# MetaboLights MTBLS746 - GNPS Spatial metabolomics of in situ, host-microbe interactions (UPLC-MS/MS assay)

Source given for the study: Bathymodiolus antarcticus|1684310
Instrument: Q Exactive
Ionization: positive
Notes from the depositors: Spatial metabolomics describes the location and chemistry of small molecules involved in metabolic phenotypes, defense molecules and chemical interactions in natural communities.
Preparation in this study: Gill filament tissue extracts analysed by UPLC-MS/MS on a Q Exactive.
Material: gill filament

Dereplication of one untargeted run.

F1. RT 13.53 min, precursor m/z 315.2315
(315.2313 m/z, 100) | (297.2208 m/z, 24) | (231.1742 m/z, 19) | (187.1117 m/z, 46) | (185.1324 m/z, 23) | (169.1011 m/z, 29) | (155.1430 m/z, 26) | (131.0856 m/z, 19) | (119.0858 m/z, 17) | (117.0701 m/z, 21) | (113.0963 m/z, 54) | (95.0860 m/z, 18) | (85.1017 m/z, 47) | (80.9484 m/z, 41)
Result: Ion formula C21H31O2+; adduct and structure open. Estimated probability 1.00.
Peak assignments: 85.1017 C6H13+; 95.0860 C7H11+; 113.0963 C7H13O+; 117.0701 C9H9+ (loss of C12H22O2); 119.0858 C9H11+ (loss of C12H20O2); 131.0856 C10H11+ (loss of C11H20O2); 155.1430 C10H19O+ (loss of C11H12O); 169.1011 C13H13+ (loss of C8H18O2); 185.1324 C14H17+ (loss of C7H14O2); 187.1117 C13H15O+ (loss of C8H16O); 231.1742 C16H23O+ (loss of C5H8O); 315.2313 C21H31O2+ (precursor)

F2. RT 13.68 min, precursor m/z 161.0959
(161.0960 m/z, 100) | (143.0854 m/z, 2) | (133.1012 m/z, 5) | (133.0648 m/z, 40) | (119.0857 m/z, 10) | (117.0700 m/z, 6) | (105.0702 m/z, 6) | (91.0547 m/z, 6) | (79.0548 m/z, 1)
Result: Ion formula C11H13O+; adduct and structure open. Estimated probability 1.00.
Peak assignments: 91.0547 C7H7+ (loss of C4H6O); 105.0702 C8H9+ (loss of C3H4O); 117.0700 C9H9+ (loss of C2H4O); 119.0857 C9H11+ (loss of C2H2O); 133.0648 C9H9O+ (loss of C2H4); 133.1012 C10H13+ (loss of CO); 143.0854 C11H11+ (loss of H2O); 161.0960 C11H13O+ (precursor)

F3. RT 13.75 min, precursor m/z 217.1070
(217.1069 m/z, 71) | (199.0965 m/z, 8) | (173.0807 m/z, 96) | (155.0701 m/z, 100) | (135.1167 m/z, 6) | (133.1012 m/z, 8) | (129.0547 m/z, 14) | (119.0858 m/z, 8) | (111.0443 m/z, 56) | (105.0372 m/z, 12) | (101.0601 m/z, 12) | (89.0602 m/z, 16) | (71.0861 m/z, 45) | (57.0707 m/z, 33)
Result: Best ion formula, uncertain: C10H17O5+. Estimated probability 0.80.
Peak assignments: 57.0707 C4H9+ (loss of C6H8O5); 71.0861 C5H11+ (loss of C5H6O5); 89.0602 C4H9O2+ (loss of C6H8O3); 101.0601 C5H9O2+ (loss of C5H8O3); 111.0443 C6H7O2+ (loss of C4H10O3); 119.0858 C9H11+ (loss of CH6O5); 129.0547 C6H9O3+ (loss of C4H8O2); 155.0701 C8H11O3+ (loss of C2H6O2); 173.0807 C8H13O4+ (loss of C2H4O); 199.0965 C10H15O4+ (loss of H2O); 217.1069 C10H17O5+ (precursor)

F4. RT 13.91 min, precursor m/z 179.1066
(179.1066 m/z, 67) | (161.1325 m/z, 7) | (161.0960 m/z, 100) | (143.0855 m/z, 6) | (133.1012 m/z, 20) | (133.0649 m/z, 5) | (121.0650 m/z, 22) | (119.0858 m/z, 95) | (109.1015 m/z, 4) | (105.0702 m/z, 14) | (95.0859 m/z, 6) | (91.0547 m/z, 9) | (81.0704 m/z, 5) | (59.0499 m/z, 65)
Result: Likely formula C11H14O2 ([M+H]+, ion C11H15O2+). Estimated probability 0.94.
Chance of each structure for C11H14O2 [M+H]+: 1-[4-(2-hydroxypropan-2-yl)phenyl]ethanone, CC(=O)c1ccc(C(C)(C)O)cc1 31%; 1-[3-(2-hydroxypropan-2-yl)phenyl]ethanone, CC(=O)c1cccc(C(C)(C)O)c1 8%; none of these 61%
Peak assignments: 59.0499 C3H7O+ (loss of C8H8O); 81.0704 C6H9+ (loss of C5H6O2); 91.0547 C7H7+ (loss of C4H8O2); 95.0859 C7H11+ (loss of C4H4O2); 105.0702 C8H9+ (loss of C3H6O2); 109.1015 C8H13+ (loss of C3H2O2); 119.0858 C9H11+ (loss of C2H4O2); 121.0650 C8H9O+ (loss of C3H6O); 133.0649 C9H9O+ (loss of C2H6O); 133.1012 C10H13+ (loss of CH2O2); 143.0855 C11H11+ (loss of 2 H2O); 161.0960 C11H13O+ (loss of H2O); 179.1066 C11H15O2+ (precursor)

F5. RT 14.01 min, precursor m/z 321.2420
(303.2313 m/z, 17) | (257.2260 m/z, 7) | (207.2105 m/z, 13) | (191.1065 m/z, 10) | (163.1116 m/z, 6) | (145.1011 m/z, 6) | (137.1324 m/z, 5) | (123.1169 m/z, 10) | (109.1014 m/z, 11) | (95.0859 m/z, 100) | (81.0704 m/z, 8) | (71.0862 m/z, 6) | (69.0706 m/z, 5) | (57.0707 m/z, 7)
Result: Likely formula C20H32O3 ([M+H]+, ion C20H33O3+). Estimated probability 0.70.
Peak assignments: 57.0707 C4H9+; 69.0706 C5H9+; 71.0862 C5H11+; 81.0704 C6H9+; 95.0859 C7H11+; 109.1014 C8H13+; 123.1169 C9H15+ (loss of C11H18O3); 137.1324 C10H17+ (loss of C10H16O3); 145.1011 C11H13+ (loss of C9H20O3); 163.1116 C11H15O+ (loss of C9H18O2); 191.1065 C12H15O2+ (loss of C8H18O); 207.2105 C15H27+ (loss of C5H6O3)

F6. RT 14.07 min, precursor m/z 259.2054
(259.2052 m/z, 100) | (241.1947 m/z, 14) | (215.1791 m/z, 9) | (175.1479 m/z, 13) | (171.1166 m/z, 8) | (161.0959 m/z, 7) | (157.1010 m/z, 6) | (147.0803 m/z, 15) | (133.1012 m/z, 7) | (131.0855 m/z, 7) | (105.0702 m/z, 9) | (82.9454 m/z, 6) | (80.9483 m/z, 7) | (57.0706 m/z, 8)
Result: Ion formula C18H27O+; adduct and structure open. Estimated probability 1.00.
Peak assignments: 57.0706 C4H9+; 105.0702 C8H9+ (loss of C10H18O); 131.0855 C10H11+ (loss of C8H16O); 133.1012 C10H13+ (loss of C8H14O); 147.0803 C10H11O+ (loss of C8H16); 157.1010 C12H13+ (loss of C6H14O); 161.0959 C11H13O+ (loss of C7H14); 171.1166 C13H15+ (loss of C5H12O); 175.1479 C13H19+ (loss of C5H8O); 215.1791 C16H23+ (loss of C2H4O); 241.1947 C18H25+ (loss of H2O); 259.2052 C18H27O+ (precursor)

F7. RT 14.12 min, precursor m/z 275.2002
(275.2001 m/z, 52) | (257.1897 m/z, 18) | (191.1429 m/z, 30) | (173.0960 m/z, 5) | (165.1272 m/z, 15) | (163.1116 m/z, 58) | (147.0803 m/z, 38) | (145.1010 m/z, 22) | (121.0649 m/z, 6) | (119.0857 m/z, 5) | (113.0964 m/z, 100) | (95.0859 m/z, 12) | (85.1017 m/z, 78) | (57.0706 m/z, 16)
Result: Ion formula C18H27O2+; adduct and structure open. Estimated probability 1.00.
Peak assignments: 57.0706 C4H9+; 85.1017 C6H13+ (loss of C12H14O2); 95.0859 C7H11+ (loss of C11H16O2); 113.0964 C7H13O+ (loss of C11H14O); 119.0857 C9H11+ (loss of C9H16O2); 121.0649 C8H9O+ (loss of C10H18O); 145.1010 C11H13+ (loss of C7H14O2); 147.0803 C10H11O+ (loss of C8H16O); 163.1116 C11H15O+ (loss of C7H12O); 165.1272 C11H17O+ (loss of C7H10O); 173.0960 C12H13O+ (loss of C6H14O); 191.1429 C13H19O+ (loss of C5H8O); 257.1897 C18H25O+ (loss of H2O); 275.2001 C18H27O2+ (precursor)

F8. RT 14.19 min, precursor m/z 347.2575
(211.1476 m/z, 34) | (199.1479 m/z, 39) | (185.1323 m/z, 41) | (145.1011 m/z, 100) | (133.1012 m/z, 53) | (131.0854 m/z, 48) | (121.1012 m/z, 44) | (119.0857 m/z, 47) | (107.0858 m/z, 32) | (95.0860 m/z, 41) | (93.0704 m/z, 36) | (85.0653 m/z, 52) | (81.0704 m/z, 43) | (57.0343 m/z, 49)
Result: Ion formula C22H35O3+; adduct and structure open. Estimated probability 0.99.
Peak assignments: 57.0343 C3H5O+; 81.0704 C6H9+; 85.0653 C5H9O+; 93.0704 C7H9+; 95.0860 C7H11+; 107.0858 C8H11+; 119.0857 C9H11+; 131.0854 C10H11+; 133.1012 C10H13+; 145.1011 C11H13+; 185.1323 C14H17+ (loss of C8H18O3); 199.1479 C15H19+ (loss of C7H16O3)

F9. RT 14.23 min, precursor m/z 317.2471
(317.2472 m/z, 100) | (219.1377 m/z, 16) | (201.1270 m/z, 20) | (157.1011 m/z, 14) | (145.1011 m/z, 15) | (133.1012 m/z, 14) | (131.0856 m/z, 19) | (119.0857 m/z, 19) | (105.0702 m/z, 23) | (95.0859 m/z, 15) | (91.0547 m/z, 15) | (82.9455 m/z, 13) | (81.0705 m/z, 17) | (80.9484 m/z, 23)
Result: Ion formula C21H33O2+; adduct and structure open. Estimated probability 1.00.
Peak assignments: 81.0705 C6H9+; 91.0547 C7H7+; 95.0859 C7H11+; 105.0702 C8H9+; 119.0857 C9H11+ (loss of C12H22O2); 131.0856 C10H11+ (loss of C11H22O2); 133.1012 C10H13+ (loss of C11H20O2); 145.1011 C11H13+ (loss of C10H20O2); 157.1011 C12H13+ (loss of C9H20O2); 201.1270 C14H17O+ (loss of C7H16O); 219.1377 C14H19O2+ (loss of C7H14); 317.2472 C21H33O2+ (precursor)

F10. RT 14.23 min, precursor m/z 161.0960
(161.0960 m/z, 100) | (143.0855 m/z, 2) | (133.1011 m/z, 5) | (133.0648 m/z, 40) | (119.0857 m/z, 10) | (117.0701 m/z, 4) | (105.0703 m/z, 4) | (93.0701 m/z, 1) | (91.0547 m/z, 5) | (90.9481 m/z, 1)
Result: Ion formula C11H13O+; adduct and structure open. Estimated probability 1.00.
Peak assignments: 91.0547 C7H7+ (loss of C4H6O); 105.0703 C8H9+ (loss of C3H4O); 117.0701 C9H9+ (loss of C2H4O); 119.0857 C9H11+ (loss of C2H2O); 133.0648 C9H9O+ (loss of C2H4); 133.1011 C10H13+ (loss of CO); 143.0855 C11H11+ (loss of H2O); 161.0960 C11H13O+ (precursor)

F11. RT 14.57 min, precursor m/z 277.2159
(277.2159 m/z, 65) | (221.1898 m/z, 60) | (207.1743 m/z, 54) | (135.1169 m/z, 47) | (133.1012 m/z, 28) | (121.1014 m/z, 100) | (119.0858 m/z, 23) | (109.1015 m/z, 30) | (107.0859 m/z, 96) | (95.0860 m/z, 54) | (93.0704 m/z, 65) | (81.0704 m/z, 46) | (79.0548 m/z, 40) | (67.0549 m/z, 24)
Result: Ion formula C18H29O2+; adduct and structure open. Estimated probability 1.00.
Peak assignments: 67.0549 C5H7+; 79.0548 C6H7+ (loss of C12H22O2); 81.0704 C6H9+ (loss of C12H20O2); 93.0704 C7H9+ (loss of C11H20O2); 95.0860 C7H11+ (loss of C11H18O2); 107.0859 C8H11+ (loss of C10H18O2); 109.1015 C8H13+ (loss of C10H16O2); 119.0858 C9H11+ (loss of C9H18O2); 133.1012 C10H13+ (loss of C8H16O2); 135.1169 C10H15+ (loss of C8H14O2); 207.1743 C14H23O+ (loss of C4H6O); 221.1898 C15H25O+ (loss of C3H4O); 277.2159 C18H29O2+ (precursor)

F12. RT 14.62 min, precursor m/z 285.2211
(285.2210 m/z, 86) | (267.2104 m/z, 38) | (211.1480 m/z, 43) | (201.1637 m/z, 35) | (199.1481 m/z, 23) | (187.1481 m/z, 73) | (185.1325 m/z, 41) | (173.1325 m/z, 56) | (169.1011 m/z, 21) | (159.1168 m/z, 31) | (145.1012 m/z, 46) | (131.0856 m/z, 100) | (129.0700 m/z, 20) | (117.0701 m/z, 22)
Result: Ion formula C20H29O+; adduct and structure open. Class: Prenol lipids. Estimated probability 1.00.
Peak assignments: 117.0701 C9H9+ (loss of C11H20O); 129.0700 C10H9+ (loss of C10H20O); 131.0856 C10H11+ (loss of C10H18O); 145.1012 C11H13+ (loss of C9H16O); 159.1168 C12H15+ (loss of C8H14O); 169.1011 C13H13+ (loss of C7H16O); 173.1325 C13H17+ (loss of C7H12O); 185.1325 C14H17+ (loss of C6H12O); 187.1481 C14H19+ (loss of C6H10O); 199.1481 C15H19+ (loss of C5H10O); 201.1637 C15H21+ (loss of C5H8O); 211.1480 C16H19+ (loss of C4H10O); 267.2104 C20H27+ (loss of H2O); 285.2210 C20H29O+ (precursor)

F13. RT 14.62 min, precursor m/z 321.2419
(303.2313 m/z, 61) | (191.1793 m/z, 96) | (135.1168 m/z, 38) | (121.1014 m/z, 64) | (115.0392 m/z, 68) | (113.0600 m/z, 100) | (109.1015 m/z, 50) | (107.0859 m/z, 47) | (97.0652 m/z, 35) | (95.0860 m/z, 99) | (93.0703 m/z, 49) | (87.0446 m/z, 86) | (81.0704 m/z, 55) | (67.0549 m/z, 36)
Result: Ion formula C20H33O3+; adduct and structure open. Estimated probability 0.99.
Peak assignments: 67.0549 C5H7+; 81.0704 C6H9+; 87.0446 C4H7O2+; 93.0703 C7H9+; 95.0860 C7H11+; 97.0652 C6H9O+; 107.0859 C8H11+; 109.1015 C8H13+; 113.0600 C6H9O2+; 115.0392 C5H7O3+; 135.1168 C10H15+ (loss of C10H18O3); 191.1793 C14H23+ (loss of C6H10O3)

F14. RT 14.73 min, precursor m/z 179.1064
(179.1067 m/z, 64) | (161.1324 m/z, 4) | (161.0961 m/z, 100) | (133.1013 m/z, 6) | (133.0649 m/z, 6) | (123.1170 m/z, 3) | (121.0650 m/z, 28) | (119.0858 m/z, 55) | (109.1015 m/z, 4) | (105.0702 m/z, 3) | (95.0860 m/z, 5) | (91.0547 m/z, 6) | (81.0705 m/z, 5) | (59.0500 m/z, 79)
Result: Likely formula C11H14O2 ([M+H]+, ion C11H15O2+). Estimated probability 0.96.
Chance of each structure for C11H14O2 [M+H]+: 1-[4-(2-hydroxypropan-2-yl)phenyl]ethanone, CC(=O)c1ccc(C(C)(C)O)cc1 31%; 1-[3-(2-hydroxypropan-2-yl)phenyl]ethanone, CC(=O)c1cccc(C(C)(C)O)c1 8%; none of these 61%
Peak assignments: 59.0500 C3H7O+ (loss of C8H8O); 81.0705 C6H9+ (loss of C5H6O2); 91.0547 C7H7+ (loss of C4H8O2); 95.0860 C7H11+ (loss of C4H4O2); 119.0858 C9H11+ (loss of C2H4O2); 121.0650 C8H9O+ (loss of C3H6O); 133.0649 C9H9O+ (loss of C2H6O); 133.1013 C10H13+ (loss of CH2O2); 161.0961 C11H13O+ (loss of H2O); 179.1067 C11H15O2+ (precursor)

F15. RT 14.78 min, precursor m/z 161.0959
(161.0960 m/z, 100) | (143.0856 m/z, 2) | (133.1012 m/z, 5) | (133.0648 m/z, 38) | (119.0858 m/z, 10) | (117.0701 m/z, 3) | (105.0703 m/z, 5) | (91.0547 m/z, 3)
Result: Ion formula C11H13O+; adduct and structure open. Estimated probability 1.00.
Peak assignments: 91.0547 C7H7+ (loss of C4H6O); 105.0703 C8H9+ (loss of C3H4O); 117.0701 C9H9+ (loss of C2H4O); 119.0858 C9H11+ (loss of C2H2O); 133.0648 C9H9O+ (loss of C2H4); 133.1012 C10H13+ (loss of CO); 143.0856 C11H11+ (loss of H2O); 161.0960 C11H13O+ (precursor)

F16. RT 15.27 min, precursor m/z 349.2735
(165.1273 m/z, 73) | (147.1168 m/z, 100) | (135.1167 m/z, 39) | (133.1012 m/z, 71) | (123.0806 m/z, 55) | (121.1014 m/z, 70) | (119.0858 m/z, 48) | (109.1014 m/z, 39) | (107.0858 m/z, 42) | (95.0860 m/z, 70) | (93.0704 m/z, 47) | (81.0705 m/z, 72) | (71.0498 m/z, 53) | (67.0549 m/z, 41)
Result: Ion formula C22H37O3+; adduct and structure open. Estimated probability 0.99.
Peak assignments: 67.0549 C5H7+; 71.0498 C4H7O+; 81.0705 C6H9+; 93.0704 C7H9+; 95.0860 C7H11+; 107.0858 C8H11+; 109.1014 C8H13+; 119.0858 C9H11+; 123.0806 C8H11O+; 133.1012 C10H13+; 135.1167 C10H15+; 147.1168 C11H15+; 165.1273 C11H17O+ (loss of C11H20O2)

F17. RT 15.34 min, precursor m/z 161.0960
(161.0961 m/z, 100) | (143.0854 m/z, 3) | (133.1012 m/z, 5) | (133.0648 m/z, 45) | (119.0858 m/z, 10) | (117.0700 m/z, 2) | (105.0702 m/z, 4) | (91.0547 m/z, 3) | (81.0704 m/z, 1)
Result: Ion formula C11H13O+; adduct and structure open. Estimated probability 1.00.
Peak assignments: 91.0547 C7H7+ (loss of C4H6O); 105.0702 C8H9+ (loss of C3H4O); 117.0700 C9H9+ (loss of C2H4O); 119.0858 C9H11+ (loss of C2H2O); 133.0648 C9H9O+ (loss of C2H4); 133.1012 C10H13+ (loss of CO); 143.0854 C11H11+ (loss of H2O); 161.0961 C11H13O+ (precursor)

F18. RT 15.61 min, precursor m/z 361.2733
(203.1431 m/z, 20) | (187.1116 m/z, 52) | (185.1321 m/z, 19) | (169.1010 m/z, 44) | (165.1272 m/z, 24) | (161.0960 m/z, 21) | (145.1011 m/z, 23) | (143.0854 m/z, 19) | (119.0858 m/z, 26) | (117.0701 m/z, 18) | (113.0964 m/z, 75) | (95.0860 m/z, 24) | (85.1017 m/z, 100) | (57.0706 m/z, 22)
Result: Ion formula C23H37O3+; adduct and structure open. Estimated probability 0.98.
Peak assignments: 57.0706 C4H9+; 85.1017 C6H13+; 95.0860 C7H11+; 113.0964 C7H13O+; 117.0701 C9H9+; 119.0858 C9H11+; 143.0854 C11H11+; 145.1011 C11H13+; 161.0960 C11H13O+; 165.1272 C11H17O+ (loss of C12H20O2); 169.1010 C13H13+ (loss of C10H24O3); 185.1321 C14H17+ (loss of C9H20O3); 187.1116 C13H15O+ (loss of C10H22O2); 203.1431 C14H19O+ (loss of C9H18O2)

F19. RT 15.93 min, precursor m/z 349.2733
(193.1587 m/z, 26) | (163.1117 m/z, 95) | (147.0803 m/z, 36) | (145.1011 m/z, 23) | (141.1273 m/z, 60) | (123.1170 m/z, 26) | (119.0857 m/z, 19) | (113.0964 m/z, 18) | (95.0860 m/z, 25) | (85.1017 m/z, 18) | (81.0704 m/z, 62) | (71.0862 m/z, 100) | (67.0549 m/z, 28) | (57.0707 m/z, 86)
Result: Ion formula C22H37O3+; adduct and structure open. Estimated probability 0.99.
Peak assignments: 57.0707 C4H9+; 67.0549 C5H7+; 71.0862 C5H11+; 81.0704 C6H9+; 85.1017 C6H13+; 95.0860 C7H11+; 113.0964 C7H13O+; 119.0857 C9H11+; 123.1170 C9H15+; 141.1273 C9H17O+; 145.1011 C11H13+; 147.0803 C10H11O+; 163.1117 C11H15O+ (loss of C11H22O2); 193.1587 C13H21O+ (loss of C9H16O2)

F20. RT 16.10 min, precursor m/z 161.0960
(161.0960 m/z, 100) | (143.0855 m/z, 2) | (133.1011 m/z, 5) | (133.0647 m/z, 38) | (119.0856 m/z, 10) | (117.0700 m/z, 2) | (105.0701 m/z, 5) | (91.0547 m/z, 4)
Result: Ion formula C11H13O+; adduct and structure open. Estimated probability 1.00.
Peak assignments: 91.0547 C7H7+ (loss of C4H6O); 105.0701 C8H9+ (loss of C3H4O); 117.0700 C9H9+ (loss of C2H4O); 119.0856 C9H11+ (loss of C2H2O); 133.0647 C9H9O+ (loss of C2H4); 133.1011 C10H13+ (loss of CO); 143.0855 C11H11+ (loss of H2O); 161.0960 C11H13O+ (precursor)

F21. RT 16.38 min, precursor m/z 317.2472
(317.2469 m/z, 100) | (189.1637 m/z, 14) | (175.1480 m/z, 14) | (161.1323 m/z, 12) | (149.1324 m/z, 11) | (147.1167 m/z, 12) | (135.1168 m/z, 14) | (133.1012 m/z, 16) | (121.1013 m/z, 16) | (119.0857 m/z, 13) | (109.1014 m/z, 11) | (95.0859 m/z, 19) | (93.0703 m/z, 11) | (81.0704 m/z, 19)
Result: Ion formula C21H33O2+; adduct and structure open. Estimated probability 1.00.
Peak assignments: 81.0704 C6H9+; 93.0703 C7H9+; 95.0859 C7H11+; 109.1014 C8H13+; 119.0857 C9H11+ (loss of C12H22O2); 133.1012 C10H13+ (loss of C11H20O2); 135.1168 C10H15+ (loss of C11H18O2); 147.1167 C11H15+ (loss of C10H18O2); 149.1324 C11H17+ (loss of C10H16O2); 161.1323 C12H17+ (loss of C9H16O2); 175.1480 C13H19+ (loss of C8H14O2); 189.1637 C14H21+ (loss of C7H12O2); 317.2469 C21H33O2+ (precursor)

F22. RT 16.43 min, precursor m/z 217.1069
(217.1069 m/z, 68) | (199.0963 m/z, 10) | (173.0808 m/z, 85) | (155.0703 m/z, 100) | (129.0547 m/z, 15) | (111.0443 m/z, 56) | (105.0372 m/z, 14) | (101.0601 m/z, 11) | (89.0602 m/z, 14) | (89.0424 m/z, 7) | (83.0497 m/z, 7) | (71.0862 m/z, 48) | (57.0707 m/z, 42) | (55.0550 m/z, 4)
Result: Ion formula C10H17O5+; adduct and structure open. Estimated probability 0.99.
Peak assignments: 57.0707 C4H9+ (loss of C6H8O5); 71.0862 C5H11+ (loss of C5H6O5); 83.0497 C5H7O+ (loss of C5H10O4); 89.0602 C4H9O2+ (loss of C6H8O3); 101.0601 C5H9O2+ (loss of C5H8O3); 111.0443 C6H7O2+ (loss of C4H10O3); 129.0547 C6H9O3+ (loss of C4H8O2); 155.0703 C8H11O3+ (loss of C2H6O2); 173.0808 C8H13O4+ (loss of C2H4O); 199.0963 C10H15O4+ (loss of H2O); 217.1069 C10H17O5+ (precursor)

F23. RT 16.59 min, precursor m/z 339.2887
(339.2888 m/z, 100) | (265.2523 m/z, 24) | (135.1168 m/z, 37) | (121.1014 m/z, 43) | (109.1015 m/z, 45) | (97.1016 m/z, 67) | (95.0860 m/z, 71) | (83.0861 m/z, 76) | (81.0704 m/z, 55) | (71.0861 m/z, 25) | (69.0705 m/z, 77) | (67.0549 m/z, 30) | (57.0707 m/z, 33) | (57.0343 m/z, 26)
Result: Ion formula C21H39O3+; adduct and structure open. May be an in-source fragment. Estimated probability 1.00.
Peak assignments: 57.0343 C3H5O+; 57.0707 C4H9+; 67.0549 C5H7+; 69.0705 C5H9+; 71.0861 C5H11+; 81.0704 C6H9+; 83.0861 C6H11+; 95.0860 C7H11+; 97.1016 C7H13+; 109.1015 C8H13+; 135.1168 C10H15+; 339.2888 C21H39O3+ (precursor)

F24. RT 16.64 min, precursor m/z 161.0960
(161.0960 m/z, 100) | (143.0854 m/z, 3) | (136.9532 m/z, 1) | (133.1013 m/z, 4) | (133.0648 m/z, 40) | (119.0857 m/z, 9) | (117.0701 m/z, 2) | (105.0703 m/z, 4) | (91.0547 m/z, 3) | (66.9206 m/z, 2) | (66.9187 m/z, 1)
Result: Ion formula C11H13O+; adduct and structure open. Estimated probability 1.00.
Peak assignments: 91.0547 C7H7+ (loss of C4H6O); 105.0703 C8H9+ (loss of C3H4O); 119.0857 C9H11+ (loss of C2H2O); 133.0648 C9H9O+ (loss of C2H4); 133.1013 C10H13+ (loss of CO); 143.0854 C11H11+ (loss of H2O); 161.0960 C11H13O+ (precursor)

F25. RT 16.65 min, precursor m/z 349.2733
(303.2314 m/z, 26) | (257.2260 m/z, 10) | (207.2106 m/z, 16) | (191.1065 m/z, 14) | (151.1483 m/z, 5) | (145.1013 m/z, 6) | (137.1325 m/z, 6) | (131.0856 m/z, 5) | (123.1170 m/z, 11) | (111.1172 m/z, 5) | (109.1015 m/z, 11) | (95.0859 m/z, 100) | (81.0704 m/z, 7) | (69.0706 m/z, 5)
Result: Ion formula C22H37O3+; adduct and structure open. Estimated probability 0.99.
Peak assignments: 69.0706 C5H9+; 81.0704 C6H9+; 95.0859 C7H11+; 109.1015 C8H13+; 111.1172 C8H15+; 123.1170 C9H15+; 131.0856 C10H11+; 137.1325 C10H17+; 145.1013 C11H13+; 151.1483 C11H19+ (loss of C11H18O3); 191.1065 C12H15O2+ (loss of C10H22O); 207.2106 C15H27+ (loss of C7H10O3)

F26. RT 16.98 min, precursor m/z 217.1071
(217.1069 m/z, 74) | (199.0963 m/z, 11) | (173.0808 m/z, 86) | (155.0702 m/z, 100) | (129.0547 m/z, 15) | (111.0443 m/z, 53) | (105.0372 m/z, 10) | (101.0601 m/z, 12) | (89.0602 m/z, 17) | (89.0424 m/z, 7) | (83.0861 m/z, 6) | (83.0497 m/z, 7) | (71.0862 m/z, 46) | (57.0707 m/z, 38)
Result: Ion formula C10H17O5+; adduct and structure open. Estimated probability 0.99.
Peak assignments: 57.0707 C4H9+ (loss of C6H8O5); 71.0862 C5H11+ (loss of C5H6O5); 83.0497 C5H7O+ (loss of C5H10O4); 83.0861 C6H11+ (loss of C4H6O5); 89.0602 C4H9O2+ (loss of C6H8O3); 101.0601 C5H9O2+ (loss of C5H8O3); 111.0443 C6H7O2+ (loss of C4H10O3); 129.0547 C6H9O3+ (loss of C4H8O2); 155.0702 C8H11O3+ (loss of C2H6O2); 173.0808 C8H13O4+ (loss of C2H4O); 199.0963 C10H15O4+ (loss of H2O); 217.1069 C10H17O5+ (precursor)

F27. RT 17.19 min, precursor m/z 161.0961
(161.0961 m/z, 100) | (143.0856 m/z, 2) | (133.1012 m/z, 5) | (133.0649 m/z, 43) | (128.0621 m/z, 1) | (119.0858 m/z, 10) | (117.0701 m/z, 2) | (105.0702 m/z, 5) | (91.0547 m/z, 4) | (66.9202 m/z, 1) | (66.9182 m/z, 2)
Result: Ion formula C11H13O+; adduct and structure open. Estimated probability 1.00.
Peak assignments: 91.0547 C7H7+ (loss of C4H6O); 105.0702 C8H9+ (loss of C3H4O); 117.0701 C9H9+ (loss of C2H4O); 119.0858 C9H11+ (loss of C2H2O); 133.0649 C9H9O+ (loss of C2H4); 133.1012 C10H13+ (loss of CO); 143.0856 C11H11+ (loss of H2O); 161.0961 C11H13O+ (precursor)

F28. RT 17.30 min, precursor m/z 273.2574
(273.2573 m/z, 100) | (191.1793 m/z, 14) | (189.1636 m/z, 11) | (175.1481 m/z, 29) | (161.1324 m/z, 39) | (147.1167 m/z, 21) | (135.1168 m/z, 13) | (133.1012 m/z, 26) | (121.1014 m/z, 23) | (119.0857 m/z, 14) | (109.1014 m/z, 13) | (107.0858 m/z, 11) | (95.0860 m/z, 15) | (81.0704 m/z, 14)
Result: Ion formula C20H33+; adduct and structure open. Estimated probability 1.00.
Peak assignments: 81.0704 C6H9+ (loss of C14H24); 95.0860 C7H11+ (loss of C13H22); 107.0858 C8H11+ (loss of C12H22); 109.1014 C8H13+ (loss of C12H20); 119.0857 C9H11+ (loss of C11H22); 133.1012 C10H13+ (loss of C10H20); 135.1168 C10H15+ (loss of C10H18); 147.1167 C11H15+ (loss of C9H18); 161.1324 C12H17+ (loss of C8H16); 175.1481 C13H19+ (loss of C7H14); 189.1636 C14H21+ (loss of C6H12); 191.1793 C14H23+ (loss of C6H10); 273.2573 C20H33+ (precursor)

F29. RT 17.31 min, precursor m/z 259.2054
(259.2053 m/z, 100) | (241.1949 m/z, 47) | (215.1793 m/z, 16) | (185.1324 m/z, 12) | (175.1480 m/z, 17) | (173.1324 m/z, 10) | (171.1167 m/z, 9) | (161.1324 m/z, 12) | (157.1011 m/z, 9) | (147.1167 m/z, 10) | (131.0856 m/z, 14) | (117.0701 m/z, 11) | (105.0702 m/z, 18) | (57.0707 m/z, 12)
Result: Ion formula C18H27O+; adduct and structure open. Class: Fatty Acyls. Estimated probability 1.00.
Peak assignments: 57.0707 C4H9+; 105.0702 C8H9+ (loss of C10H18O); 117.0701 C9H9+ (loss of C9H18O); 131.0856 C10H11+ (loss of C8H16O); 147.1167 C11H15+ (loss of C7H12O); 157.1011 C12H13+ (loss of C6H14O); 161.1324 C12H17+ (loss of C6H10O); 171.1167 C13H15+ (loss of C5H12O); 173.1324 C13H17+ (loss of C5H10O); 175.1480 C13H19+ (loss of C5H8O); 185.1324 C14H17+ (loss of C4H10O); 215.1793 C16H23+ (loss of C2H4O); 241.1949 C18H25+ (loss of H2O); 259.2053 C18H27O+ (precursor)

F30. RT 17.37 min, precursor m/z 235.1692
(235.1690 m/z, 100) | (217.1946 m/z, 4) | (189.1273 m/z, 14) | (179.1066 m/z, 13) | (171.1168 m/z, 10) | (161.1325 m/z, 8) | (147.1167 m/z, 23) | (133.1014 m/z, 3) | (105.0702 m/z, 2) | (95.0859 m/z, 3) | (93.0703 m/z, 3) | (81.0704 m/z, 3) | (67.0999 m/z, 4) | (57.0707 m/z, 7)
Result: Ion formula C15H23O2+; adduct and structure open. Estimated probability 1.00.
Peak assignments: 57.0707 C4H9+ (loss of C11H14O2); 81.0704 C6H9+ (loss of C9H14O2); 93.0703 C7H9+ (loss of C8H14O2); 95.0859 C7H11+ (loss of C8H12O2); 105.0702 C8H9+ (loss of C7H14O2); 133.1014 C10H13+ (loss of C5H10O2); 147.1167 C11H15+ (loss of C4H8O2); 161.1325 C12H17+ (loss of C3H6O2); 171.1168 C13H15+ (loss of C2H8O2); 179.1066 C11H15O2+ (loss of C4H8); 189.1273 C13H17O+ (loss of C2H6O); 235.1690 C15H23O2+ (precursor)

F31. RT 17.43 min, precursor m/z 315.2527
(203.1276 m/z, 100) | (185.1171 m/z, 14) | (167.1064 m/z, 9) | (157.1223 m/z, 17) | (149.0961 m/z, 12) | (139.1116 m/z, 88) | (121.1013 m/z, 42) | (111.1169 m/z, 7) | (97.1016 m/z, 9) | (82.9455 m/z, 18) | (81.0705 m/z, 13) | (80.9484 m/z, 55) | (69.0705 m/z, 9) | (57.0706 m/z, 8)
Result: Likely formula C18H34O4 ([M+H]+, ion C18H35O4+). Estimated probability 1.00.
Chance of each structure for C18H34O4 [M+H]+: Dibutyl sebacate, CCCCOC(=O)CCCCCCCCC(=O)OCCCC 28%; bis(2-methylpropyl) decanedioate, CC(C)COC(=O)CCCCCCCCC(=O)OCC(C)C 6%; 1-O-butyl 10-O-(2-methylpropyl) decanedioate, CCCCOC(=O)CCCCCCCCC(=O)OCC(C)C 3%; none of these 63%
Peak assignments: 57.0706 C4H9+; 69.0705 C5H9+; 81.0705 C6H9+; 97.1016 C7H13+; 111.1169 C8H15+; 139.1116 C9H15O+ (loss of C9H20O3); 149.0961 C10H13O+ (loss of C8H22O3); 157.1223 C9H17O2+ (loss of C9H18O2); 167.1064 C10H15O2+ (loss of C8H20O2); 185.1171 C10H17O3+ (loss of C8H18O); 203.1276 C10H19O4+ (loss of C8H16)

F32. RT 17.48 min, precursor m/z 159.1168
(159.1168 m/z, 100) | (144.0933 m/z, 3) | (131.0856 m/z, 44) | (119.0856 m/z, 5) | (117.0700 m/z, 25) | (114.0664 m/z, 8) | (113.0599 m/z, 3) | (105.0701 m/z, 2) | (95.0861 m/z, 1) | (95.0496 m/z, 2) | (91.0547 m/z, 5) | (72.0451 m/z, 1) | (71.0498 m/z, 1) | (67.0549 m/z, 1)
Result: Ion formula C12H15+; adduct and structure open. May be an in-source fragment. Estimated probability 0.97.
Peak assignments: 91.0547 C7H7+ (loss of C5H8); 105.0701 C8H9+ (loss of C4H6); 117.0700 C9H9+ (loss of C3H6); 119.0856 C9H11+ (loss of C3H4); 131.0856 C10H11+ (loss of C2H4); 159.1168 C12H15+ (precursor)

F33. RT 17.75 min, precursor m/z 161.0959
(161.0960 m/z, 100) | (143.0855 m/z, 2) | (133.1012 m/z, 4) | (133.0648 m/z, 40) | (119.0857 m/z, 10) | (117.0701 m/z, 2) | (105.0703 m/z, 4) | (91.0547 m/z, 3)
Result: Ion formula C11H13O+; adduct and structure open. Estimated probability 1.00.
Peak assignments: 91.0547 C7H7+ (loss of C4H6O); 105.0703 C8H9+ (loss of C3H4O); 117.0701 C9H9+ (loss of C2H4O); 119.0857 C9H11+ (loss of C2H2O); 133.0648 C9H9O+ (loss of C2H4); 133.1012 C10H13+ (loss of CO); 143.0855 C11H11+ (loss of H2O); 161.0960 C11H13O+ (precursor)
